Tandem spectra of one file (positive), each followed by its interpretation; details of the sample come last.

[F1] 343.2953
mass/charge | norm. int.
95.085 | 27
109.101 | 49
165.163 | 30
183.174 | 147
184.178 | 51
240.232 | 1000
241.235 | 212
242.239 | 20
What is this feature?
Ion formula C19H39N2O3+; adduct and structure open. Likely class: Carboxylic acids and derivatives. Estimated probability 1.00. Elutes at 309 s.
Assigned peaks: 109.101 C8H13+ | 183.174 C12H23O+ | 240.232 C15H30NO+

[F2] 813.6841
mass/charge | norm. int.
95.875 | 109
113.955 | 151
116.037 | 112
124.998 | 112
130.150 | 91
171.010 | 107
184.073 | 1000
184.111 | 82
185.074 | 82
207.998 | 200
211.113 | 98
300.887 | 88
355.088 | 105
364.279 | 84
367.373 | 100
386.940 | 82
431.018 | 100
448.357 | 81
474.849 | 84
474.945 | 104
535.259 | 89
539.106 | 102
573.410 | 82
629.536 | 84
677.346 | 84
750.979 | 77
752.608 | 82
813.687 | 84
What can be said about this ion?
Fragments are those of a sphingomyelin. Mass fits SM 42:2;O2, C47H93N2O6P, as [M+H]+. Elutes at 556 s.
Assigned peaks: 116.037 C7H4N2+• | 124.998 C4HN2O3+ | 184.073 C5H15NO4P+ | 211.113 C15H15O+ | 448.357 C24H51NO4P+ | 629.536 C36H74N2O4P+ | 813.687 precursor

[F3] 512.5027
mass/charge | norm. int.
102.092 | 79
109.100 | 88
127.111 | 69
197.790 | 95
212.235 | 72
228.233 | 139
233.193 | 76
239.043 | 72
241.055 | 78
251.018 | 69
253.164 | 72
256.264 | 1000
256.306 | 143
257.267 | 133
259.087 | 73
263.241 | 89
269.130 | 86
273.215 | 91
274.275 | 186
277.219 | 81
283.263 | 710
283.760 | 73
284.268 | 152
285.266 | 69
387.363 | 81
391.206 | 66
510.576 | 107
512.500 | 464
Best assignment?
Ion formula C32H66NO3+; adduct and structure open. Estimated probability 0.93. Elutes at 526 s.
Assigned peaks: 102.092 C5H12NO+ | 127.111 C8H15O+ | 228.233 C14H30NO+ | 256.264 C16H34NO+ | 274.275 C16H36NO2+ | 283.263 C18H35O2+ | 512.500 precursor

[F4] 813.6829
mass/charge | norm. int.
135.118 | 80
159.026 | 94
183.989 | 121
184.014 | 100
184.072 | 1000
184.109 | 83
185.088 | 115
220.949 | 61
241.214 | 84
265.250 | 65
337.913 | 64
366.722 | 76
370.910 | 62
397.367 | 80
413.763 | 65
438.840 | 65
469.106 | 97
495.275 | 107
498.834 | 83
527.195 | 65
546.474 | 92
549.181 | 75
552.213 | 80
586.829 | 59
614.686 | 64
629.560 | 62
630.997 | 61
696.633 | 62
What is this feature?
SM 42:2;O2, C47H93N2O6P, [M+H]+; sphingomyelin by its class-specific fragments. Elutes at 468 s.
Assigned peaks: 135.118 C10H15+ | 184.072 C5H15NO4P+ | 184.109 C6H19NO3P+ | 397.367 C25H49O3+ | 629.560 C38H78O4P+

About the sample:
MS platform: maXis
This injection: run type: blank
Study: WinCF pH Experiments
Keywords: cystic fibrosis
